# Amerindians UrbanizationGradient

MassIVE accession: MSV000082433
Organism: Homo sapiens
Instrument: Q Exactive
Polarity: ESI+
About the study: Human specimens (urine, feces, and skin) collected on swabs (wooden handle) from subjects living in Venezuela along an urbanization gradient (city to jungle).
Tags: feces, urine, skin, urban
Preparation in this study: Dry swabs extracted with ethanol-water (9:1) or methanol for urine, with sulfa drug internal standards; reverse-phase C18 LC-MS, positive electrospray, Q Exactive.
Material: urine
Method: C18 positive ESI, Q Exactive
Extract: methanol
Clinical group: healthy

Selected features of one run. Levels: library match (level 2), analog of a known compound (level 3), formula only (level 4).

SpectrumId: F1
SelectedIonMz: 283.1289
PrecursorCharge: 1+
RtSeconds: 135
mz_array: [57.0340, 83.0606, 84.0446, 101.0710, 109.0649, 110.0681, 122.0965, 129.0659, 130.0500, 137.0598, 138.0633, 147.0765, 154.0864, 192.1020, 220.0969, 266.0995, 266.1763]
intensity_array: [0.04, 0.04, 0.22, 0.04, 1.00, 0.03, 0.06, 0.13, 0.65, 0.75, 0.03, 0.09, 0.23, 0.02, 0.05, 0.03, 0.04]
ion: ["C3H5O+", "C4H7N2+", "C4H6NO+", "C4H9N2O+", "C7H9O+", null, null, "C5H9N2O2+", "C5H8NO3+", "C8H9O2+", null, "C5H11N2O3+", "C8H12NO2+", null, null, null, null]
Result: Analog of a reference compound (CC=CC=CC(=O)NC(CCC(N)=O)C(=O)O); mass difference +42.0106, +C2H2O. So [M+H]+ of C13H18N2O5. The formula is firmer than the structure.

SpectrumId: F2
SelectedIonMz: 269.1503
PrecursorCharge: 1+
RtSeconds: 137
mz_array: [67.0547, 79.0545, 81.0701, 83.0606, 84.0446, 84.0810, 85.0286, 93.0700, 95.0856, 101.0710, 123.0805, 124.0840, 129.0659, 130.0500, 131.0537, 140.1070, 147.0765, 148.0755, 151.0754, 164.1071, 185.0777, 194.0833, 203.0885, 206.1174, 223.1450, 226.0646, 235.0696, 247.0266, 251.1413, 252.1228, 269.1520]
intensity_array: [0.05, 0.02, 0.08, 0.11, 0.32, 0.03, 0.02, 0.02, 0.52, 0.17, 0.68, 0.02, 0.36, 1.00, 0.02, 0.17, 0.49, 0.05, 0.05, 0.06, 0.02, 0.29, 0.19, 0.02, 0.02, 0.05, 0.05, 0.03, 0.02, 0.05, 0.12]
ion: ["C5H7+", null, "C6H9+", "C4H7N2+", "C4H6NO+", null, null, null, "C7H11+", "C4H9N2O+", "C8H11O+", null, "C5H9N2O2+", "C5H8NO3+", null, "C8H14NO+", "C5H11N2O3+", "C9H10NO+", "C9H11O2+", "C10H14NO+", null, null, null, null, null, null, null, null, null, "C13H18NO4+ loss of NH3", "precursor"]
Result: Likely formula C13H20N2O4 ([M+H]+, ion C13H21N2O4+). Class: Carboxylic acids and derivatives. (p = 0.74)

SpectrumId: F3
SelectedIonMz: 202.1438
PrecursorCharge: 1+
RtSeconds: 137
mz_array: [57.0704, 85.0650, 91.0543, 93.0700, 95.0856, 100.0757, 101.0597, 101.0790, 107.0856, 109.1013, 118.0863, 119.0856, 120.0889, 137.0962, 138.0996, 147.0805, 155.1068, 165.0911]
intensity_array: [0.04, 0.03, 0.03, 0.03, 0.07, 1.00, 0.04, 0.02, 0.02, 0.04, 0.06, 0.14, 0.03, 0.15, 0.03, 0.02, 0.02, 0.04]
ion: [null, null, null, null, "C7H11+", "C5H10NO+", "C5H9O2+", null, null, "C8H13+ loss of C2H7NO3", "C5H12NO2+ loss of C5H8O", "C9H11+ loss of CH9NO3", null, "C9H13O+ loss of CH7NO2", null, null, null, null]
Result: Likely formula C10H19NO3 ([M+H]+, ion C10H20NO3+). (p = 0.96)

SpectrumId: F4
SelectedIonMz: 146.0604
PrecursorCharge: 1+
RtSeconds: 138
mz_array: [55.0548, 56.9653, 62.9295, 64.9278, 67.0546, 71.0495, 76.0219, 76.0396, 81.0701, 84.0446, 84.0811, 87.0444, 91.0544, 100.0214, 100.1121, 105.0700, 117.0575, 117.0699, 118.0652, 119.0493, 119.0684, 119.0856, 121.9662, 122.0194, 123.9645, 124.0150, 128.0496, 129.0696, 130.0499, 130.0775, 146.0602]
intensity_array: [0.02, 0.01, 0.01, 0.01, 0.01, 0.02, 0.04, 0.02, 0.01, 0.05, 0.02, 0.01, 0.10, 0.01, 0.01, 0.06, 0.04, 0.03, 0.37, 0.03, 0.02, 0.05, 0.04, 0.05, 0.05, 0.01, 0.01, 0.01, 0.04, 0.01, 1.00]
ion: [null, null, null, null, null, null, null, null, null, null, null, null, "C7H7+ loss of C2HNO", null, null, null, "C8H7N+•", null, "C8H8N+ loss of CO", "C8H7O+ loss of HCN", null, null, null, null, null, null, null, null, null, null, "precursor"]
Result: The ion is C9H8NO+. Possibly formed in the source. (p = 1.00)

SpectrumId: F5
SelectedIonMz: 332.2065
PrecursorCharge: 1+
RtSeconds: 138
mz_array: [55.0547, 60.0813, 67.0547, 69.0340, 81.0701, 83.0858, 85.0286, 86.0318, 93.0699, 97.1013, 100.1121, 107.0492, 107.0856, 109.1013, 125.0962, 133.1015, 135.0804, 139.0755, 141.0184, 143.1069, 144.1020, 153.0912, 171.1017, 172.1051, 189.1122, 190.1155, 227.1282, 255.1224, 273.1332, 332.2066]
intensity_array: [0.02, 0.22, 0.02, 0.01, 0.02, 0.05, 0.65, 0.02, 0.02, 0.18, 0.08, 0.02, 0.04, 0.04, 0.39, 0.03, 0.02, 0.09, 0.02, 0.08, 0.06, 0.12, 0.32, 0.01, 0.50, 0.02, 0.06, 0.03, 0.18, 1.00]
ion: [null, "C3H10N+", null, null, null, "C6H11+", "C4H5O2+", null, null, "C7H13+", "C6H14N+", null, "C8H11+", "C8H13+", "C8H13O+", null, null, "C8H11O2+", null, "C8H15O2+", "C7H14NO2+", "C9H13O2+", "C9H15O3+", null, "C9H17O4+", null, "C12H19O4+", "C13H19O5+ loss of C3H11NO", "C13H21O6+ loss of C3H9N", "precursor"]
Result: Lipid: CAR 9:1;O2 (C16H29NO6, [M+H]+).

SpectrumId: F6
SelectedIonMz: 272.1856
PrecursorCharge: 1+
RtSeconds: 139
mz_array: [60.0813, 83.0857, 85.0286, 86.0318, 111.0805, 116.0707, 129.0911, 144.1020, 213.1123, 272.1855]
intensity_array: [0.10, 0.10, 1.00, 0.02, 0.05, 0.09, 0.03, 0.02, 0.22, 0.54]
ion: ["C3H10N+", "C6H11+", "C4H5O2+", null, "C7H11O+", "C5H10NO2+", null, null, "C11H17O4+ loss of C3H9N", "precursor"]
Result: Lipid: CAR 7:1 (C14H25NO4, [M+H]+). The chain is known only by its carbons and double bonds.

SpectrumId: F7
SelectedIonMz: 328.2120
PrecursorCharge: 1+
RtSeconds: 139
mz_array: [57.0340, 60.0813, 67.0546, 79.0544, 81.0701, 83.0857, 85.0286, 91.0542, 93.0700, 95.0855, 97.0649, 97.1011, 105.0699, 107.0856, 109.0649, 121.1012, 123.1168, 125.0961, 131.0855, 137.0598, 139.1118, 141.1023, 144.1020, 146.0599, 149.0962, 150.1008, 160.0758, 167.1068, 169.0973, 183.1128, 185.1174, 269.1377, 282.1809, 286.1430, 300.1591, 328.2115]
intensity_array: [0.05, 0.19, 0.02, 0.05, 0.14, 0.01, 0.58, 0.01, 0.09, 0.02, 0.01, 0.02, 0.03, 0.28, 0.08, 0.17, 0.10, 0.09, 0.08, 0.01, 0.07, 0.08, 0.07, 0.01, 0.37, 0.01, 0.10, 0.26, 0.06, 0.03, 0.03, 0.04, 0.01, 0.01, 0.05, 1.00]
ion: ["C3H5O+", "C3H10N+", null, "C6H7+", "C6H9+", null, "C4H5O2+", null, "C7H9+", "C7H11+", null, null, "C8H9+", "C8H11+", "C7H9O+", "C9H13+", "C9H15+", "C8H13O+", "C10H11+", null, "C9H15O+", null, "C7H14NO2+", null, "C10H13O+", null, "C10H10NO+", "C10H15O2+", null, null, "C10H17O3+", "C14H21O5+ loss of C3H9N", null, null, null, "precursor"]
Result: Lipid: CAR 10:2;O (C17H29NO5, [M+H]+). Only the carbons, unsaturation and extra oxygens of the chain are known.

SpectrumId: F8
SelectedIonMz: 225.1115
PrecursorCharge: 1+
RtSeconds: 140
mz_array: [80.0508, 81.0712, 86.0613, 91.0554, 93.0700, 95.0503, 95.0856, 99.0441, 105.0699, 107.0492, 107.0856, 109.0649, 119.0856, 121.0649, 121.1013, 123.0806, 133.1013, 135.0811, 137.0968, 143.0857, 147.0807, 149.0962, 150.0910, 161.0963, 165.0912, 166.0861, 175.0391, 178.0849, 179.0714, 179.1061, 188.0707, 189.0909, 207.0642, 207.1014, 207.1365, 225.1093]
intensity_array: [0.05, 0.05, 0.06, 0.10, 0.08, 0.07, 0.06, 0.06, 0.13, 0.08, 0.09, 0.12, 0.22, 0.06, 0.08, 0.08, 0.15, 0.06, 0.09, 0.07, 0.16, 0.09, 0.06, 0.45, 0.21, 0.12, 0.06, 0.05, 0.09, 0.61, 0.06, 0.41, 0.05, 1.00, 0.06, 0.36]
ion: [null, null, null, null, "C7H9+", null, "C7H11+", "C5H7O2+", "C8H9+", "C7H7O+", "C8H11+", "C7H9O+", "C9H11+", "C8H9O+", "C9H13+", "C8H11O+", "C10H13+ loss of C2H4O4", "C9H11O+ loss of C3H6O3", "C9H13O+ loss of C3H4O3", "C11H11+ loss of CH6O4", "C10H11O+ loss of C2H6O3", "C10H13O+ loss of C2H4O3", null, "C11H13O+ loss of CH2O2 + H2O", "C10H13O2+ loss of C2H4O2", null, null, null, "C10H11O3+ loss of C2H6O", "C11H15O2+ loss of CH2O2", null, "C12H13O2+ loss of 2 H2O", null, "C12H15O3+ loss of H2O", null, null]
Result: Likely formula C12H16O4 ([M+H]+, ion C12H17O4+). (p = 0.88)

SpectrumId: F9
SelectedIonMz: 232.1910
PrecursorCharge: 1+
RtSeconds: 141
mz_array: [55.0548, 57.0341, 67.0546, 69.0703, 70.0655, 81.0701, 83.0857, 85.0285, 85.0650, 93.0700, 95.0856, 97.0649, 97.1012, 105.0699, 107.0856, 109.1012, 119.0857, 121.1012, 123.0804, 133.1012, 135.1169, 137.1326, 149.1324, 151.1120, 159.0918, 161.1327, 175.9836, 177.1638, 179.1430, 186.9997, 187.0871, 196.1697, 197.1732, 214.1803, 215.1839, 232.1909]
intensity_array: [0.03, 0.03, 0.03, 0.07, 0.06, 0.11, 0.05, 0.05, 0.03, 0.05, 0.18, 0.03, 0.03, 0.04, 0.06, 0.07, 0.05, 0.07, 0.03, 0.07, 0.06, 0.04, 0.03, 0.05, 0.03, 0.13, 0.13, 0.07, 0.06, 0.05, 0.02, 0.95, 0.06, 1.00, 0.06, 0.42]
ion: [null, null, null, "C5H9+", "C4H8N+", "C6H9+", "C6H11+", "C4H5O2+", null, "C7H9+", "C7H11+", null, null, "C8H9+", "C8H11+", "C8H13+", "C9H11+", "C9H13+", null, "C10H13+ loss of C2H13NO3", "C10H15+ loss of C2H11NO3", "C10H17+ loss of C2H9NO3", null, "C10H15O+ loss of C2H11NO2", null, "C12H17+ loss of H9NO3", null, null, "C12H19O+ loss of 2 H2O + NH3", null, null, "C12H22NO+ loss of 2 H2O", null, "C12H24NO2+ loss of H2O", null, "precursor"]
Result: Likely formula C12H25NO3 ([M+H]+, ion C12H26NO3+). (p = 0.82)

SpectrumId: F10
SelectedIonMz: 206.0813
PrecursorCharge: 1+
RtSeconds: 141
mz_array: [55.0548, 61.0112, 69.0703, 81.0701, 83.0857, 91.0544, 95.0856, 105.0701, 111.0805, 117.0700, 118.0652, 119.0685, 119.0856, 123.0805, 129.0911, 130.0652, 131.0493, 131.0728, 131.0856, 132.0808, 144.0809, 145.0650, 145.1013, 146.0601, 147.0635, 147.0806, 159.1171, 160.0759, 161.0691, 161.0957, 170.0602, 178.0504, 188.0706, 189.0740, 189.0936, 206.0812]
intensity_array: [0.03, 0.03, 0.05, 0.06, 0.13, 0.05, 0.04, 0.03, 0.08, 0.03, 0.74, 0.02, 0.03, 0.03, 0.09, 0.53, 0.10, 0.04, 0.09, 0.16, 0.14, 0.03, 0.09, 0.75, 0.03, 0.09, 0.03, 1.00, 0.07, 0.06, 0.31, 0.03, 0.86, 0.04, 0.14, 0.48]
ion: [null, null, null, null, null, null, null, null, null, "C9H9+ loss of C2H3NO3", "C8H8N+ (*c1c[nH]c2ccccc12)", null, null, null, null, "C9H8N+ indolylmethyl (quinolinium)", null, null, null, "C9H10N+ (*Cc1c[nH]c2ccccc12)", "C10H10N+ loss of CH2O3", null, null, "C9H8NO+ loss of C2H4O2", null, null, null, "C10H10NO+ loss of CH2O2", null, null, "C11H8NO+ loss of 2 H2O", null, "C11H10NO2+ loss of H2O", null, null, "precursor"]
Result: Neutral formula C11H11NO3 ([M+H]+); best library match Indolelactic acid, SMILES [nH]1cc(CC(O)C(=O)O)c2ccccc12.

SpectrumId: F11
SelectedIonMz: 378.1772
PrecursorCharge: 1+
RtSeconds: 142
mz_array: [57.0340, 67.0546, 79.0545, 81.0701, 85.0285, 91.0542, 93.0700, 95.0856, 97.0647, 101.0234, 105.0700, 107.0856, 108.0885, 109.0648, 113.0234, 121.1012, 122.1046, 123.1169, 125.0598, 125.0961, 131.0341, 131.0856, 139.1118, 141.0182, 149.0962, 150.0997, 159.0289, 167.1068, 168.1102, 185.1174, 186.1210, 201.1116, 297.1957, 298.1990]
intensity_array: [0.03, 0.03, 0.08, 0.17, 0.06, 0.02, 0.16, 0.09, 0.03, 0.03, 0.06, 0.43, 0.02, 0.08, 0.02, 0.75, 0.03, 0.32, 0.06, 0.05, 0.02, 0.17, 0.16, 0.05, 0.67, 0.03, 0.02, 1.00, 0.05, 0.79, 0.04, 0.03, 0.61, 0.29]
ion: [null, null, "C6H7+", "C6H9+", "C4H5O2+", null, "C7H9+", "C7H11+", null, null, "C8H9+", "C8H11+", null, "C7H9O+", null, "C9H13+", null, "C9H15+", "C7H9O2+", "C8H13O+", null, "C10H11+", "C9H15O+", "C6H5O4+", "C10H13O+", null, null, "C10H15O2+", null, "C10H17O3+", null, null, null, null]
Result: Likely formula C16H24O9 ([M+NH4]+, ion C16H28NO9+). (p = 0.98)

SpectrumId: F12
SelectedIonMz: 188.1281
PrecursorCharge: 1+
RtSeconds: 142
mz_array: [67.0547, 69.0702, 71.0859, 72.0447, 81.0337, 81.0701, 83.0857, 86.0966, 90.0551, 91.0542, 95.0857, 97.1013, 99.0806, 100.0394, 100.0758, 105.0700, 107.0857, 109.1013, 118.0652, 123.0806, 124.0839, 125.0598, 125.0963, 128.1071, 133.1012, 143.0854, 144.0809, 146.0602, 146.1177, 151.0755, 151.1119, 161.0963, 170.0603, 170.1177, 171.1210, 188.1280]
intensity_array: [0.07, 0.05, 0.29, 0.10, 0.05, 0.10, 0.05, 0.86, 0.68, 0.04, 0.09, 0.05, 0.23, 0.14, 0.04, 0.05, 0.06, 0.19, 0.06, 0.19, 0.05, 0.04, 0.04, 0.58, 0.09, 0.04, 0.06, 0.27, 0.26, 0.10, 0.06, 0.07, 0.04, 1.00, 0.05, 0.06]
ion: ["C5H7+", "C5H9+", "C5H11+", "C3H6NO+", "C5H5O+", "C6H9+", "C6H11+", "C5H12N+", "C3H8NO2+ loss of C6H10O", null, "C7H11+ loss of C2H7NO3", "C7H13+ loss of C2H5NO3", "C6H11O+ loss of C3H7NO2", "C4H6NO2+ loss of C5H12O", "C5H10NO+ loss of C4H8O2", "C8H9+ loss of CH9NO3", "C8H11+ loss of CH7NO3", "C8H13+ loss of CH5NO3", "C8H8N+ loss of CH10O3", "C8H11O+ loss of CH7NO2", null, "C7H9O2+ loss of C2H9NO", "C8H13O+ loss of CH5NO2", "C7H14NO+ loss of C2H4O2", null, null, null, null, "C7H16NO2+ loss of C2H2O", null, null, null, null, "C9H16NO2+ loss of H2O", null, "precursor"]
Result: Likely formula C9H17NO3 ([M+H]+, ion C9H18NO3+). Class: Carboxylic acids and derivatives. (p = 0.97).
Chance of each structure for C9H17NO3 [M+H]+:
31% 2-(hexanoylamino)propanoic acid, CCCCCC(=O)NC(C)C(=O)O
69% something else

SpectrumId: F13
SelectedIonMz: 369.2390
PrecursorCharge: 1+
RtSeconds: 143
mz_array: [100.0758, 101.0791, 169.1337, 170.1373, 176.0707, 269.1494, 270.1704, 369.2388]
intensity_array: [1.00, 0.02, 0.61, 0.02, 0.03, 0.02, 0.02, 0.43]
ion: ["C5H10NO+", null, "C9H17N2O+", null, null, null, null, "precursor"]
Result: Tentative composition C19H33N2O5+. (p = 0.90)

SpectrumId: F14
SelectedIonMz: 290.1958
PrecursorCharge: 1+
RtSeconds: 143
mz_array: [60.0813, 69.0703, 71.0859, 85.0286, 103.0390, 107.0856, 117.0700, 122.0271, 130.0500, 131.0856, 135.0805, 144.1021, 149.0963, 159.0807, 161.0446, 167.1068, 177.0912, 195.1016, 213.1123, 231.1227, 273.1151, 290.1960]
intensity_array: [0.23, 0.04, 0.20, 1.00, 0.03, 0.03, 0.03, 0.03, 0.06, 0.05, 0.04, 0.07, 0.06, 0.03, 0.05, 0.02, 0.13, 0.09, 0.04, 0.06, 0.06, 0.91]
ion: ["C3H10N+", "C5H9+", "C5H11+", "C4H5O2+", null, null, null, null, "C5H8NO3+", "C10H11+", null, "C7H14NO2+", "C10H13O+", null, "C6H9O5+", null, "C11H13O2+", "C11H15O3+ loss of C3H13NO2", "C11H17O4+ loss of C3H11NO", "C11H19O5+ loss of C3H9N", null, "precursor"]
Result: CAR 7:0;O, C14H27NO5, [M+H]+; acylcarnitine by its class-specific fragments. The places of the oxygens and of any double bond are not determined.

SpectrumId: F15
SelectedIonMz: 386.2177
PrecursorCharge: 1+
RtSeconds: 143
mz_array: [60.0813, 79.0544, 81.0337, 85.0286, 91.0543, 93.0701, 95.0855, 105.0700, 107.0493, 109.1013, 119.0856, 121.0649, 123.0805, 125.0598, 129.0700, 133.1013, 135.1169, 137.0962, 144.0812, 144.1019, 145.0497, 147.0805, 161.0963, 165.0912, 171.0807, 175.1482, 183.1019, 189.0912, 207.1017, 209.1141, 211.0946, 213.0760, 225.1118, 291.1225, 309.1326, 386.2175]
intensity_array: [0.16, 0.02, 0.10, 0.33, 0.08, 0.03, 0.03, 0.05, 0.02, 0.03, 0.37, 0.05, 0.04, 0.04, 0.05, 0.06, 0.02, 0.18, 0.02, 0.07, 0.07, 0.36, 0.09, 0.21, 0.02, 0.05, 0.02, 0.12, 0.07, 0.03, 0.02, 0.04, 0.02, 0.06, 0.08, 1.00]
ion: ["C3H10N+", "C6H7+", "C5H5O+", "C4H5O2+", "C7H7+", "C7H9+", "C7H11+", "C8H9+", "C7H7O+", "C8H13+", "C9H11+", "C8H9O+", "C8H11O+", "C7H9O2+", "C10H9+", "C10H13+", "C10H15+", "C9H13O+", "C10H10N+", "C7H14NO2+", "C6H9O4+", "C10H11O+", "C11H13O+", "C10H13O2+", "C12H11O+", "C13H19+", "C10H15O3+", "C12H13O2+", "C12H15O3+", null, null, "C10H13O5+", "C12H17O4+", "C16H19O5+ loss of C3H13NO2", "C16H21O6+ loss of C3H11NO", "precursor"]
Result: Likely formula C19H31NO7 ([M+H]+, ion C19H32NO7+). Class: Fatty Acyls. (p = 0.91)

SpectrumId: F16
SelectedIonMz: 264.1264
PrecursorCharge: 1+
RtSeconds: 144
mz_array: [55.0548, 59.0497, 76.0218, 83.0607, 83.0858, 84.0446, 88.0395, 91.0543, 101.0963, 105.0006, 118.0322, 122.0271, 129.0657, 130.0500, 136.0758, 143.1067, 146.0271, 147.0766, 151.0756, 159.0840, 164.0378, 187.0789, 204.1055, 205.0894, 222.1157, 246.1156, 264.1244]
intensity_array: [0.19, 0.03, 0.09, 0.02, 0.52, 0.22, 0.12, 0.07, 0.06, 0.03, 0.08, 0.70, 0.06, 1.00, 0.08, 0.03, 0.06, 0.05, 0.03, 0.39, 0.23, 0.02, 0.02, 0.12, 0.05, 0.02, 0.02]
ion: ["C4H7+", null, "C2H6NS+", null, "C6H11+", "C4H6NO+", "C3H6NO2+", "C7H7+", "C6H13O+", null, "C4H8NOS+", "C3H8NO2S+", null, "C5H8NO3+", "C8H10NO+", null, "C5H8NO2S+", null, null, "C8H15OS+", "C5H10NO3S+", null, null, "C9H17O3S+ loss of C2H5NO", "C9H20NO3S+ loss of C2H2O", null, "precursor"]
Result: Likely formula C11H21NO4S ([M+H]+, ion C11H22NO4S+). Class: Carboxylic acids and derivatives. (p = 0.99)

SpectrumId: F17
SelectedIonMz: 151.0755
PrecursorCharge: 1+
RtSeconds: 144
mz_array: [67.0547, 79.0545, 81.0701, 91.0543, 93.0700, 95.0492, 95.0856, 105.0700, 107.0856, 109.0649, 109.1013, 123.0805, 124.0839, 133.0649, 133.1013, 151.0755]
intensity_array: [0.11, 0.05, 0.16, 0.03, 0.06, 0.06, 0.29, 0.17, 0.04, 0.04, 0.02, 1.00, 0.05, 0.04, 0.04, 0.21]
ion: ["C5H7+ loss of C4H4O2", "C6H7+ loss of C3H4O2", "C6H9+ loss of C3H2O2", null, "C7H9+ loss of C2H2O2", "C6H7O+ loss of C3H4O", "C7H11+ loss of C2O2", "C8H9+ loss of CH2O2", "C8H11+ loss of CO2", null, null, "C8H11O+ loss of CO", null, null, null, "precursor"]
Result: The ion is C9H11O2+. Possibly formed in the source. (p = 1.00)

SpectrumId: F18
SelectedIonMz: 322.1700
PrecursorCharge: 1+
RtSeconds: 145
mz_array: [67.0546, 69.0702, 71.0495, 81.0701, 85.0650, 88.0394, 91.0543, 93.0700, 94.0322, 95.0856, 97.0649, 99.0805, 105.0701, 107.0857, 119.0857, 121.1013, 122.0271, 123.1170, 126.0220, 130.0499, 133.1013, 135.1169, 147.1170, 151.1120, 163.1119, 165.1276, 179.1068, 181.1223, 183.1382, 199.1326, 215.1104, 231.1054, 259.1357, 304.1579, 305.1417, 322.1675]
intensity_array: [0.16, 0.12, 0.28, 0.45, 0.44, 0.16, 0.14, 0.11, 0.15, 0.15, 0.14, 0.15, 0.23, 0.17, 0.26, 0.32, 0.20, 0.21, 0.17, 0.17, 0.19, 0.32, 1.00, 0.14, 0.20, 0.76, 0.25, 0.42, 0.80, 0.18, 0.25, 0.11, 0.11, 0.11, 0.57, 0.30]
ion: ["C5H7+", "C5H9+", "C4H7O+", "C6H9+", "C5H9O+", "C3H6NO2+", "C7H7+", "C7H9+", "C2H8NOS+", "C7H11+", "C6H9O+", "C6H11O+", "C8H9+", "C8H11+", "C9H11+", "C9H13+", "C3H8NO2S+", "C9H15+", "C2H8NO3S+", "C5H8NO3+", "C10H13+", "C10H15+", "C11H15+", "C10H15O+", "C11H15O+", "C11H17O+", "C11H15O2+", "C11H17O2+", "C11H19O2+", "C11H19O3+", "C11H19O2S+", "C11H19O3S+ loss of C3H9NO2", "C13H23O3S+ loss of CH5NO2", "C14H26NO4S+ loss of H2O", "C14H25O5S+ loss of NH3", "precursor"]
Result: Likely formula C14H27NO5S ([M+H]+, ion C14H28NO5S+). Class: Carboxylic acids and derivatives. (p = 0.96)
